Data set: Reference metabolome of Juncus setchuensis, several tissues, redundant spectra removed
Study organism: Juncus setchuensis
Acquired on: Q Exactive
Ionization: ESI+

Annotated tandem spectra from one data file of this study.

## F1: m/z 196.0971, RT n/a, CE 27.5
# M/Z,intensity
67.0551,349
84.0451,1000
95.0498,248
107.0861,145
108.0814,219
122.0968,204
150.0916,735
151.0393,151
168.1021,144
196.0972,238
The ion is C10H14NO3+.
Annotated peaks: 67.0551 C5H7+ (C5H7NO3 lost); 84.0451 C4H6NO+ (C6H8O2 lost); 95.0498 C6H7O+ (C4H7NO2 lost); 107.0861 C8H11+ (C2H3NO3 lost); 108.0814 C7H10N+ (C3H4O3 lost); 122.0968 C8H12N+ (C2H2O3 lost); 150.0916 C9H12NO+ (CH2O2 lost); 151.0393 C8H7O3+ (C2H7N lost); 168.1021 C9H14NO2+ (CO lost); 196.0972 C10H14NO3+ precursor

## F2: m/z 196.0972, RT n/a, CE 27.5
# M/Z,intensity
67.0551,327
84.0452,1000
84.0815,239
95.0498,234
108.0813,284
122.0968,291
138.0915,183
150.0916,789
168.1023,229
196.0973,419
The ion is C10H14NO3+.
Annotated peaks: 67.0551 C5H7+ (C5H7NO3 lost); 84.0452 C4H6NO+ (C6H8O2 lost); 84.0815 C5H10N+ (C5H4O3 lost); 95.0498 C6H7O+ (C4H7NO2 lost); 108.0813 C7H10N+ (C3H4O3 lost); 122.0968 C8H12N+ (C2H2O3 lost); 138.0915 C8H12NO+ (C2H2O2 lost); 150.0916 C9H12NO+ (CH2O2 lost); 168.1023 C9H14NO2+ (CO lost); 196.0973 C10H14NO3+ precursor

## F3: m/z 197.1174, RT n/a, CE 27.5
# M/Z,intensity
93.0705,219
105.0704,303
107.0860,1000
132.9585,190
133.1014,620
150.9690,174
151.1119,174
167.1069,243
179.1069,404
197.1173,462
Level 3: C11H16O3 | [M+H]+ | Loliolide or isomer | C1=C2C(C)(C)CC(O)CC2(C)OC1=O.
Annotated peaks: 93.0705 C7H9+ (C4H8O3 lost); 105.0704 C8H9+ (C3H8O3 lost); 107.0860 C8H11+ (C3H6O3 lost); 133.1014 C10H13+ (CH2O2 + H2O lost); 151.1119 C10H15O+ (CH2O2 lost); 179.1069 C11H15O2+ (H2O lost); 197.1173 C11H17O3+ precursor

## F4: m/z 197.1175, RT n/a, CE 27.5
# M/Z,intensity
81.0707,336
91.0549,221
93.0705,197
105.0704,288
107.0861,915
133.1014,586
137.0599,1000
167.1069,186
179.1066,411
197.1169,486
The ion is C11H17O3+.
Annotated peaks: 81.0707 C6H9+ (C5H8O3 lost); 91.0549 C7H7+ (C4H10O3 lost); 93.0705 C7H9+ (C4H8O3 lost); 105.0704 C8H9+ (C3H8O3 lost); 107.0861 C8H11+ (C3H6O3 lost); 133.1014 C10H13+ (CH2O2 + H2O lost); 137.0599 C8H9O2+ (C3H8O lost); 167.1069 C10H15O2+ (CH2O lost); 179.1066 C11H15O2+ (H2O lost); 197.1169 C11H17O3+ precursor

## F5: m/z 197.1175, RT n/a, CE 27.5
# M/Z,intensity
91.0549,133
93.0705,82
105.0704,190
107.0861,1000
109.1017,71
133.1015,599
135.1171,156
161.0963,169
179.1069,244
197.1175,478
Formula C11H16O3, ion [M+H]+. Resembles Loliolide (CC1(C)CC(O)CC2(C)OC(=O)C=C12) but not peak for peak; possibly an isomer.
Annotated peaks: 91.0549 C7H7+ (C4H10O3 lost); 93.0705 C7H9+ (C4H8O3 lost); 105.0704 C8H9+ (C3H8O3 lost); 107.0861 C8H11+ (C3H6O3 lost); 109.1017 C8H13+ (C3H4O3 lost); 133.1015 C10H13+ (CH2O2 + H2O lost); 135.1171 C10H15+ (CH2O3 lost); 161.0963 C11H13O+ (2 H2O lost); 179.1069 C11H15O2+ (H2O lost); 197.1175 C11H17O3+ precursor

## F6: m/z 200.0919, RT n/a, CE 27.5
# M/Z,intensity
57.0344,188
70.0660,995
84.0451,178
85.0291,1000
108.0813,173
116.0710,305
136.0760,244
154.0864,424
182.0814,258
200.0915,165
C9H14NO4+; most likely C9H13NO4 as [M+H]+. No structure assigned.
Annotated peaks: 57.0344 C3H5O+ (C6H9NO3 lost); 70.0660 C4H8N+ (C5H6O4 lost); 84.0451 C4H6NO+ (C5H8O3 lost); 85.0291 C4H5O2+ (C5H9NO2 lost); 108.0813 C7H10N+ (C2H4O4 lost); 116.0710 C5H10NO2+ (C4H4O2 lost); 136.0760 C8H10NO+ (CH2O2 + H2O lost); 154.0864 C8H12NO2+ (CH2O2 lost); 182.0814 C9H12NO3+ (H2O lost); 200.0915 C9H14NO4+ precursor
Ranked candidates for C9H13NO4 [M+H]+: C=C(CO)C(=O)N1CCCC1C(=O)O: 0.14; O=C(O)C1CCCN1C(=O)C=CCO (in silico): 0.08; not listed: 0.78

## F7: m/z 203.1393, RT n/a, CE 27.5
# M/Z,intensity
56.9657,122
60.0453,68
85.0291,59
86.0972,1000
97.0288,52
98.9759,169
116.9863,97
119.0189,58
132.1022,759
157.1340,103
C9H19N2O3+; most likely C9H18N2O3 as [M+H]+. No structure assigned.
Annotated peaks: 60.0453 C2H6NO+ (C7H13NO2 lost); 85.0291 C4H5O2+ (C5H14N2O lost); 86.0972 C5H12N+ (C4H7NO3 lost); 97.0288 C5H5O2+ (C4H14N2O lost); 132.1022 C6H14NO2+ (C3H5NO lost); 157.1340 C8H17N2O+ (CH2O2 lost)
Ranked candidates for C9H18N2O3 [M+H]+: Ala-Leu, CC(C)CC(NC(=O)C(C)N)C(=O)O: 0.34; not listed: 0.66

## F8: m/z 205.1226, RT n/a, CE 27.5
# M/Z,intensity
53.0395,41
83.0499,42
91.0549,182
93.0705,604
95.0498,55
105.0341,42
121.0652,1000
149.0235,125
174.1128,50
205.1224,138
The ion is C13H17O2+.
Annotated peaks: 53.0395 C4H5+ (C9H12O2 lost); 83.0499 C5H7O+ (C8H10O lost); 91.0549 C7H7+ (C6H10O2 lost); 93.0705 C7H9+ (C6H8O2 lost); 95.0498 C6H7O+ (C7H10O lost); 105.0341 C7H5O+ (C6H12O lost); 121.0652 C8H9O+ (C5H8O lost); 205.1224 C13H17O2+ precursor

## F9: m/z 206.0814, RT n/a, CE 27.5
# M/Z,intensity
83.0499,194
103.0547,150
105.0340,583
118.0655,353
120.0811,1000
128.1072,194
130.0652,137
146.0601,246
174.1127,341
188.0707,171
The ion is C11H12NO3+.
Annotated peaks: 83.0499 C5H7O+ (C6H5NO2 lost); 103.0547 C8H7+ (C3H5NO3 lost); 105.0340 C7H5O+ (C4H7NO2 lost); 118.0655 C8H8N+ (C3H4O3 lost); 120.0811 C8H10N+ (C3H2O3 lost); 130.0652 C9H8N+ (C2H4O3 lost); 146.0601 C9H8NO+ (C2H4O2 lost); 188.0707 C11H10NO2+ (H2O lost)

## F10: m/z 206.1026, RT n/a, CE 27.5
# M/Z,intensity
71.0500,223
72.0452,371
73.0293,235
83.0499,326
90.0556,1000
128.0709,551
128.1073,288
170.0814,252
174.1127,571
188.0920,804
C8H16NO5+; most likely C8H15NO5 as [M+H]+. No structure assigned.
Annotated peaks: 71.0500 C4H7O+ (C4H9NO4 lost); 72.0452 C3H6NO+ (C5H10O4 lost); 73.0293 C3H5O2+ (C5H11NO3 lost); 83.0499 C5H7O+ (C3H9NO4 lost); 90.0556 C3H8NO2+ (C5H8O3 lost); 128.0709 C6H10NO2+ (C2H6O3 lost); 128.1073 C7H14NO+ (CH2O4 lost); 170.0814 C8H12NO3+ (2 H2O lost); 188.0920 C8H14NO4+ (H2O lost)
Ranked candidates for C8H15NO5 [M+H]+: 3-[(2,3-dihydroxy-3-methylbutanoyl)amino]propanoic acid, CC(C)(O)C(O)C(=O)NCCC(=O)O: 0.12; 3-[(2,4-dihydroxy-3-methylbutanoyl)amino]propanoic acid, CC(CO)C(O)C(=O)NCCC(=O)O: 0.05; not listed: 0.83

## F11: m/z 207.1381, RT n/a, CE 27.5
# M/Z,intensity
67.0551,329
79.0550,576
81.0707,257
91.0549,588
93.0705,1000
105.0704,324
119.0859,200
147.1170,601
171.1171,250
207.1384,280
The ion is C13H19O2+.
Annotated peaks: 67.0551 C5H7+ (C8H12O2 lost); 79.0550 C6H7+ (C7H12O2 lost); 81.0707 C6H9+ (C7H10O2 lost); 91.0549 C7H7+ (C6H12O2 lost); 93.0705 C7H9+ (C6H10O2 lost); 105.0704 C8H9+ (C5H10O2 lost); 119.0859 C9H11+ (C4H8O2 lost); 147.1170 C11H15+ (C2H4O2 lost); 171.1171 C13H15+ (2 H2O lost); 207.1384 C13H19O2+ precursor

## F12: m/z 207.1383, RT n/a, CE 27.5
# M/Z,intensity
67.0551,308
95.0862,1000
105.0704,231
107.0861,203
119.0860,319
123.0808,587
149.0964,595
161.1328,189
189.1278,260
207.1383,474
The ion is C13H19O2+.
Annotated peaks: 67.0551 C5H7+ (C8H12O2 lost); 95.0862 C7H11+ (C6H8O2 lost); 105.0704 C8H9+ (C5H10O2 lost); 107.0861 C8H11+ (C5H8O2 lost); 119.0860 C9H11+ (C4H8O2 lost); 123.0808 C8H11O+ (C5H8O lost); 149.0964 C10H13O+ (C3H6O lost); 161.1328 C12H17+ (CH2O2 lost); 189.1278 C13H17O+ (H2O lost); 207.1383 C13H19O2+ precursor
Ranked candidates for C13H18O2 [M+H]+: 4-Oxo-b-ionone, CC(=O)C=CC1=C(C)C(=O)CCC1(C)C: 0.08; 3,5,5-trimethyl-4-[(E)-3-oxobut-1-enyl]cyclohex-2-en-1-one, CC(=O)C=CC1C(C)=CC(=O)CC1(C)C: 0.05; not listed: 0.87

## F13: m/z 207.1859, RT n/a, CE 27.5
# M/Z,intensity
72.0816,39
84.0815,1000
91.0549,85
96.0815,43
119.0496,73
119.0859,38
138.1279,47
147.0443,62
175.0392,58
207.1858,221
The ion is C13H23N2+.
Annotated peaks: 84.0815 C5H10N+ (C8H13N lost); 91.0549 C7H7+ (C6H16N2 lost); 96.0815 C6H10N+ (C7H13N lost); 138.1279 C9H16N+ (C4H7N lost); 207.1858 C13H23N2+ precursor

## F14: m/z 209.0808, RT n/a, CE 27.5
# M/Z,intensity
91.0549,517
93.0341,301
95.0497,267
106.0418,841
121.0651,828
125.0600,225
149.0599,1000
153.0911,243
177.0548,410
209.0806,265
The ion is C11H13O4+.
Annotated peaks: 91.0549 C7H7+ (C4H6O4 lost); 93.0341 C6H5O+ (C5H8O3 lost); 95.0497 C6H7O+ (C5H6O3 lost); 106.0418 C7H6O+•; 121.0651 C8H9O+ (C3H4O3 lost); 125.0600 C7H9O2+ (C4H4O2 lost); 149.0599 C9H9O2+ (C2H4O2 lost); 153.0911 C9H13O2+ (C2O2 lost); 177.0548 C10H9O3+ (CH4O lost); 209.0806 C11H13O4+ precursor

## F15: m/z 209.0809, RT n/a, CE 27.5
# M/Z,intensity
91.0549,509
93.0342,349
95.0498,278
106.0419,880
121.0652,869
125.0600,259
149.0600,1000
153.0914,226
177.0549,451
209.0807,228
The ion is C11H13O4+.
Annotated peaks: 91.0549 C7H7+ (C4H6O4 lost); 93.0342 C6H5O+ (C5H8O3 lost); 95.0498 C6H7O+ (C5H6O3 lost); 106.0419 C7H6O+•; 121.0652 C8H9O+ (C3H4O3 lost); 125.0600 C7H9O2+ (C4H4O2 lost); 149.0600 C9H9O2+ (C2H4O2 lost); 153.0914 C9H13O2+ (C2O2 lost); 177.0549 C10H9O3+ (CH4O lost); 209.0807 C11H13O4+ precursor

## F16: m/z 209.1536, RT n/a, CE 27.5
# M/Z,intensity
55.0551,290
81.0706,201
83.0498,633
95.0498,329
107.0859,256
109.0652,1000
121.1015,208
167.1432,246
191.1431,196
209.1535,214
The ion is C13H21O2+.
Annotated peaks: 55.0551 C4H7+ (C9H14O2 lost); 81.0706 C6H9+ (C7H12O2 lost); 83.0498 C5H7O+ (C8H14O lost); 95.0498 C6H7O+ (C7H14O lost); 107.0859 C8H11+ (C5H10O2 lost); 109.0652 C7H9O+ (C6H12O lost); 121.1015 C9H13+ (C4H8O2 lost); 167.1432 C11H19O+ (C2H2O lost); 191.1431 C13H19O+ (H2O lost); 209.1535 C13H21O2+ precursor

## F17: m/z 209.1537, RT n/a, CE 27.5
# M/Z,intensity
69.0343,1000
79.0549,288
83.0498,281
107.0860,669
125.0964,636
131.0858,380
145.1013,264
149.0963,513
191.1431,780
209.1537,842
The ion is C13H21O2+.
Annotated peaks: 69.0343 C4H5O+ (C9H16O lost); 79.0549 C6H7+ (C7H14O2 lost); 83.0498 C5H7O+ (C8H14O lost); 107.0860 C8H11+ (C5H10O2 lost); 125.0964 C8H13O+ (C5H8O lost); 131.0858 C10H11+ (C3H10O2 lost); 145.1013 C11H13+ (C2H8O2 lost); 149.0963 C10H13O+ (C3H8O lost); 191.1431 C13H19O+ (H2O lost); 209.1537 C13H21O2+ precursor

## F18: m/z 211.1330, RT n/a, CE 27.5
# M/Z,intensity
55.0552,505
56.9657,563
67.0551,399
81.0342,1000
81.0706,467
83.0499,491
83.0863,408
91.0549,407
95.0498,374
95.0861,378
The ion is C12H19O3+.
Annotated peaks: 55.0552 C4H7+ (C8H12O3 lost); 67.0551 C5H7+ (C7H12O3 lost); 81.0342 C5H5O+ (C7H14O2 lost); 81.0706 C6H9+ (C6H10O3 lost); 83.0499 C5H7O+ (C7H12O2 lost); 83.0863 C6H11+ (C6H8O3 lost); 91.0549 C7H7+ (C5H12O3 lost); 95.0498 C6H7O+ (C6H12O2 lost); 95.0861 C7H11+ (C5H8O3 lost)
Ranked candidates for C12H18O3 [M+H]+: 2-furan-octanoic acid, O=C(O)CCCCCCCc1ccco1: 0.47; not listed: 0.53

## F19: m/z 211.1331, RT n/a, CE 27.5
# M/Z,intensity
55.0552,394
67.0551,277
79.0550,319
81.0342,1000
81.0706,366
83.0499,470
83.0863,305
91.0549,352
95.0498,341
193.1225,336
The ion is C12H19O3+.
Annotated peaks: 55.0552 C4H7+ (C8H12O3 lost); 67.0551 C5H7+ (C7H12O3 lost); 79.0550 C6H7+ (C6H12O3 lost); 81.0342 C5H5O+ (C7H14O2 lost); 81.0706 C6H9+ (C6H10O3 lost); 83.0499 C5H7O+ (C7H12O2 lost); 83.0863 C6H11+ (C6H8O3 lost); 91.0549 C7H7+ (C5H12O3 lost); 95.0498 C6H7O+ (C6H12O2 lost); 193.1225 C12H17O2+ (H2O lost)
Ranked candidates for C12H18O3 [M+H]+: 2-furan-octanoic acid, O=C(O)CCCCCCCc1ccco1: 0.47; not listed: 0.53

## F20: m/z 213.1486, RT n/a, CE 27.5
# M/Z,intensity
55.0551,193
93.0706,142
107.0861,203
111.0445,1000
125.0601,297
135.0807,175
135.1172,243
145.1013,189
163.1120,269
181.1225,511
The ion is C12H21O3+.
Annotated peaks: 55.0551 C4H7+ (C8H14O3 lost); 93.0706 C7H9+ (C5H12O3 lost); 107.0861 C8H11+ (C4H10O3 lost); 111.0445 C6H7O2+ (C6H14O lost); 125.0601 C7H9O2+ (C5H12O lost); 135.0807 C9H11O+ (C3H10O2 lost); 135.1172 C10H15+ (C2H6O3 lost); 145.1013 C11H13+ (CH8O3 lost); 163.1120 C11H15O+ (CH6O2 lost); 181.1225 C11H17O2+ (CH4O lost)

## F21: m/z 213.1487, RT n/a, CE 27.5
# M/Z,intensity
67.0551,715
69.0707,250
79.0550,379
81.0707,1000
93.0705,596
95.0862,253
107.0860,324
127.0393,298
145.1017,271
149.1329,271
The ion is C12H21O3+.
Annotated peaks: 67.0551 C5H7+ (C7H14O3 lost); 69.0707 C5H9+ (C7H12O3 lost); 79.0550 C6H7+ (C6H14O3 lost); 81.0707 C6H9+ (C6H12O3 lost); 93.0705 C7H9+ (C5H12O3 lost); 95.0862 C7H11+ (C5H10O3 lost); 107.0860 C8H11+ (C4H10O3 lost); 127.0393 C6H7O3+ (C6H14 lost); 145.1017 C11H13+ (CH8O3 lost); 149.1329 C11H17+ (CH2O2 + H2O lost)
Ranked candidates for C12H22O4 [M+H-H2O]+: Dodecanedioic acid, O=C(O)CCCCCCCCCCC(=O)O: 0.13; not listed: 0.87

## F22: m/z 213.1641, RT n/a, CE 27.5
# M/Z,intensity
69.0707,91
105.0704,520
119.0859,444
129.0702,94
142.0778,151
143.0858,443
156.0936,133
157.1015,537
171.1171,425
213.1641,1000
The ion is C16H21+.
Annotated peaks: 69.0707 C5H9+ (C11H12 lost); 105.0704 C8H9+ (C8H12 lost); 119.0859 C9H11+ (C7H10 lost); 129.0702 C10H9+ (C6H12 lost); 142.0778 C11H10+•; 143.0858 C11H11+ (C5H10 lost); 156.0936 C12H12+•; 157.1015 C12H13+ (C4H8 lost); 171.1171 C13H15+ (C3H6 lost); 213.1641 C16H21+ precursor

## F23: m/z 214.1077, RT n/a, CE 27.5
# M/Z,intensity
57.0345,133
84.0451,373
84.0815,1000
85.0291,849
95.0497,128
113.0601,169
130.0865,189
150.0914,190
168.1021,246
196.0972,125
C10H16NO4+; most likely C10H15NO4 as [M+H]+. No structure assigned.
Annotated peaks: 57.0345 C3H5O+ (C7H11NO3 lost); 84.0451 C4H6NO+ (C6H10O3 lost); 84.0815 C5H10N+ (C5H6O4 lost); 85.0291 C4H5O2+ (C6H11NO2 lost); 95.0497 C6H7O+ (C4H9NO3 lost); 113.0601 C6H9O2+ (C4H7NO2 lost); 130.0865 C6H12NO2+ (C4H4O2 lost); 150.0914 C9H12NO+ (CH2O2 + H2O lost); 168.1021 C9H14NO2+ (CH2O2 lost); 196.0972 C10H14NO3+ (H2O lost)

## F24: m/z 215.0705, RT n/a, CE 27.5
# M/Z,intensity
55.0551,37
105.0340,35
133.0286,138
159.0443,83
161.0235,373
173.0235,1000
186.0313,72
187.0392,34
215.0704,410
The ion is C13H11O3+.
Annotated peaks: 133.0286 C8H5O2+ (C5H6O lost); 159.0443 C10H7O2+ (C3H4O lost); 161.0235 C9H5O3+ (C4H6 lost); 215.0704 C13H11O3+ precursor

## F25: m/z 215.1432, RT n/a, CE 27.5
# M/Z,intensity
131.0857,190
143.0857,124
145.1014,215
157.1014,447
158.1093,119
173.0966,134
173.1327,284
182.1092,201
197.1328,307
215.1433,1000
The ion is C15H19O+.
Annotated peaks: 131.0857 C10H11+ (C5H8O lost); 143.0857 C11H11+ (C4H8O lost); 145.1014 C11H13+ (C4H6O lost); 157.1014 C12H13+ (C3H6O lost); 158.1093 C12H14+•; 173.0966 C12H13O+ (C3H6 lost); 173.1327 C13H17+ (C2H2O lost); 182.1092 C14H14+•; 197.1328 C15H17+ (H2O lost); 215.1433 C15H19O+ precursor

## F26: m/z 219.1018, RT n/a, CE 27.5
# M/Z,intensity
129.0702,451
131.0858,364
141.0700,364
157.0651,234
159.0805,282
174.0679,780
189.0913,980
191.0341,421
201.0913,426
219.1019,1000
The ion is C13H15O3+.
Annotated peaks: 129.0702 C10H9+ (C3H6O3 lost); 131.0858 C10H11+ (C3H4O3 lost); 141.0700 C11H9+ (C2H6O3 lost); 157.0651 C11H9O+ (C2H6O2 lost); 159.0805 C11H11O+ (C2H4O2 lost); 174.0679 C11H10O2+•; 189.0913 C12H13O2+ (CH2O lost); 201.0913 C13H13O2+ (H2O lost); 219.1019 C13H15O3+ precursor

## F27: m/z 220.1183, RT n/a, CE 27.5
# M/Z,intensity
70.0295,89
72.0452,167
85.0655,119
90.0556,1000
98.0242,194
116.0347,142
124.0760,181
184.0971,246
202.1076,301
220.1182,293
[M+H]+, C9H17NO5, CC(C)(CO)C(O)C(=O)NCCC(=O)O, pantothenic acid [level 2].
Annotated peaks: 70.0295 C3H4NO+ (C6H14O4 lost); 72.0452 C3H6NO+ (C6H12O4 lost); 85.0655 C5H9O+ (C4H9NO4 lost); 90.0556 C3H8NO2+ (C6H10O3 lost); 98.0242 C4H4NO2+ (C5H14O3 lost); 116.0347 C4H6NO3+ (*C(=O)NCCC(=O)O); 124.0760 C7H10NO+ (C2H8O4 lost); 184.0971 C9H14NO3+ (2 H2O lost); 202.1076 C9H16NO4+ (H2O lost); 220.1182 C9H18NO5+ precursor

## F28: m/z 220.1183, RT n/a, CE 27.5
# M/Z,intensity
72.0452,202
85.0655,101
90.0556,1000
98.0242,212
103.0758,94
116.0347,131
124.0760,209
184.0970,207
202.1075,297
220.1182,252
C9H17NO5, seen as [M+H]+. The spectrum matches pantothenic acid, OC(=O)CCNC(=O)C(O)C(C)(C)CO (MSI level 2).
Annotated peaks: 72.0452 C3H6NO+ (C6H12O4 lost); 85.0655 C5H9O+ (C4H9NO4 lost); 90.0556 C3H8NO2+ (C6H10O3 lost); 98.0242 C4H4NO2+ (C5H14O3 lost); 103.0758 C5H11O2+ (*C(O)C(C)(C)CO); 116.0347 C4H6NO3+ (*C(=O)NCCC(=O)O); 124.0760 C7H10NO+ (C2H8O4 lost); 184.0970 C9H14NO3+ (2 H2O lost); 202.1075 C9H16NO4+ (H2O lost); 220.1182 C9H18NO5+ precursor

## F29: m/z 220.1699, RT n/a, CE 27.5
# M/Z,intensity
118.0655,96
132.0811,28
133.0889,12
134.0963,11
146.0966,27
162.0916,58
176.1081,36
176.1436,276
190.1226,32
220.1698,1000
C14H22NO+; most likely C14H21NO as [M+H]+. No structure assigned.
Annotated peaks: 118.0655 C8H8N+ (C6H14O lost); 132.0811 C9H10N+ (C5H12O lost); 146.0966 C10H12N+ (C4H10O lost); 162.0916 C10H12NO+ (C4H10 lost); 176.1081 C11H14NO+ (C3H8 lost); 176.1436 C12H18N+ (C2H4O lost); 190.1226 C12H16NO+ (C2H6 lost); 220.1698 C14H22NO+ precursor
Ranked candidates for C14H21NO [M+H]+: 4-(4-butylphenyl)morpholine, CCCCc1ccc(N2CCOCC2)cc1: 0.14; 4-[4-(2-methylpropyl)phenyl]morpholine, CC(C)Cc1ccc(N2CCOCC2)cc1: 0.05; 4-[3-(2-methylpropyl)phenyl]morpholine, CC(C)Cc1cccc(N2CCOCC2)c1: 0.04; not listed: 0.77

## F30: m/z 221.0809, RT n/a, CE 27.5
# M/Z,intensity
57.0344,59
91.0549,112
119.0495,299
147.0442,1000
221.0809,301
The ion is C12H13O4+.
Annotated peaks: 57.0344 C3H5O+ (C9H8O3 lost); 91.0549 C7H7+ (C5H6O4 lost); 119.0495 C8H7O+ (C4H6O3 lost); 147.0442 C9H7O2+ (C3H6O2 lost); 221.0809 C12H13O4+ precursor

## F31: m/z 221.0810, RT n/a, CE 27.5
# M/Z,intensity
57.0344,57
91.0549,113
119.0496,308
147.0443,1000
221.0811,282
The ion is C12H13O4+.
Annotated peaks: 57.0344 C3H5O+ (C9H8O3 lost); 91.0549 C7H7+ (C5H6O4 lost); 119.0496 C8H7O+ (C4H6O3 lost); 147.0443 C9H7O2+ (C3H6O2 lost); 221.0811 C12H13O4+ precursor

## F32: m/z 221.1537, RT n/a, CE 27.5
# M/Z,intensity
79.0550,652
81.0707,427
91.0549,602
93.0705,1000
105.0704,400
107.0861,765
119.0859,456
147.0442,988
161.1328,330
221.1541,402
The ion is C14H21O2+.
Annotated peaks: 79.0550 C6H7+ (C8H14O2 lost); 81.0707 C6H9+ (C8H12O2 lost); 91.0549 C7H7+ (C7H14O2 lost); 93.0705 C7H9+ (C7H12O2 lost); 105.0704 C8H9+ (C6H12O2 lost); 107.0861 C8H11+ (C6H10O2 lost); 119.0859 C9H11+ (C5H10O2 lost); 161.1328 C12H17+ (C2H4O2 lost); 221.1541 C14H21O2+ precursor

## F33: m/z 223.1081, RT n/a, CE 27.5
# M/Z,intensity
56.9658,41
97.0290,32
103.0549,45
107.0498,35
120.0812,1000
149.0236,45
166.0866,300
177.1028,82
[M+H]+ of C11H14N2O3. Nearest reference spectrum Glycyl-L-phenylalanine, NCC(=O)NC(Cc1ccccc1)C(=O)O; the fit is partial, so an isomer is as likely.
Annotated peaks: 103.0549 C8H7+ (C3H8N2O3 lost); 107.0498 C7H7O+ (C4H8N2O2 lost); 120.0812 C8H10N+ (C3H5NO3 lost); 166.0866 C9H12NO2+ (C2H3NO lost); 177.1028 C10H13N2O+ (CH2O2 lost)

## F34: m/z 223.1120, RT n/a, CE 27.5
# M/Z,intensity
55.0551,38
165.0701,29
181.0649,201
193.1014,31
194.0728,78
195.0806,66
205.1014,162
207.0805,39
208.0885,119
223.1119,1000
The ion is C16H15O+.
Annotated peaks: 55.0551 C4H7+ (C12H8O lost); 165.0701 C13H9+ (C3H6O lost); 181.0649 C13H9O+ (C3H6 lost); 193.1014 C15H13+ (CH2O lost); 194.0728 C14H10O+•; 195.0806 C14H11O+ (C2H4 lost); 205.1014 C16H13+ (H2O lost); 207.0805 C15H11O+ (CH4 lost); 208.0885 C15H12O+•; 223.1119 C16H15O+ precursor

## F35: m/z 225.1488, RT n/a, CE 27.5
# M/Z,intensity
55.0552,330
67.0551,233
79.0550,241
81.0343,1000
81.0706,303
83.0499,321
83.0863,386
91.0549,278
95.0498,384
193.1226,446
C13H21O3+; most likely C13H20O3 as [M+H]+. No structure assigned.
Annotated peaks: 55.0552 C4H7+ (C9H14O3 lost); 67.0551 C5H7+ (C8H14O3 lost); 79.0550 C6H7+ (C7H14O3 lost); 81.0343 C5H5O+ (C8H16O2 lost); 81.0706 C6H9+ (C7H12O3 lost); 83.0499 C5H7O+ (C8H14O2 lost); 83.0863 C6H11+ (C7H10O3 lost); 91.0549 C7H7+ (C6H14O3 lost); 95.0498 C6H7O+ (C7H14O2 lost); 193.1226 C12H17O2+ (CH4O lost)
Ranked candidates for C13H20O3 [M+H]+: methyl 8-(furan-2-yl)octanoate, COC(=O)CCCCCCCc1ccco1: 0.35; not listed: 0.65

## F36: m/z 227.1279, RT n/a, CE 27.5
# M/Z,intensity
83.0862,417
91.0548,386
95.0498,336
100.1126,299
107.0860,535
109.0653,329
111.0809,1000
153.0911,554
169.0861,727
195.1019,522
C12H19O4+; most likely C12H18O4 as [M+H]+. No structure assigned.
Annotated peaks: 83.0862 C6H11+ (C6H8O4 lost); 91.0548 C7H7+ (C5H12O4 lost); 95.0498 C6H7O+ (C6H12O3 lost); 107.0860 C8H11+ (C4H8O4 lost); 109.0653 C7H9O+ (C5H10O3 lost); 111.0809 C7H11O+ (C5H8O3 lost); 153.0911 C9H13O2+ (C3H6O2 lost); 169.0861 C9H13O3+ (C3H6O lost); 195.1019 C11H15O3+ (CH4O lost)

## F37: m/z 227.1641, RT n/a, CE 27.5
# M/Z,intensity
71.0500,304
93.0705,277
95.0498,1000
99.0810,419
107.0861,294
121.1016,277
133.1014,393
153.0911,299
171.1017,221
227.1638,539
C13H23O3+; most likely C13H22O3 as [M+H]+. No structure assigned.
Annotated peaks: 71.0500 C4H7O+ (C9H16O2 lost); 93.0705 C7H9+ (C6H14O3 lost); 95.0498 C6H7O+ (C7H16O2 lost); 99.0810 C6H11O+ (C7H12O2 lost); 107.0861 C8H11+ (C5H12O3 lost); 121.1016 C9H13+ (C4H10O3 lost); 133.1014 C10H13+ (C3H10O3 lost); 153.0911 C9H13O2+ (C4H10O lost); 171.1017 C9H15O3+ (C4H8 lost); 227.1638 C13H23O3+ precursor

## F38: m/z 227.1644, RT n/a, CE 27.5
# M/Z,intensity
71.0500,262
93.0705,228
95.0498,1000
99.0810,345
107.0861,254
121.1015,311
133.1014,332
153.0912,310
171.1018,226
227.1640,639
C13H23O3+; most likely C13H22O3 as [M+H]+. No structure assigned.
Annotated peaks: 71.0500 C4H7O+ (C9H16O2 lost); 93.0705 C7H9+ (C6H14O3 lost); 95.0498 C6H7O+ (C7H16O2 lost); 99.0810 C6H11O+ (C7H12O2 lost); 107.0861 C8H11+ (C5H12O3 lost); 121.1015 C9H13+ (C4H10O3 lost); 133.1014 C10H13+ (C3H10O3 lost); 153.0912 C9H13O2+ (C4H10O lost); 171.1018 C9H15O3+ (C4H8 lost); 227.1640 C13H23O3+ precursor
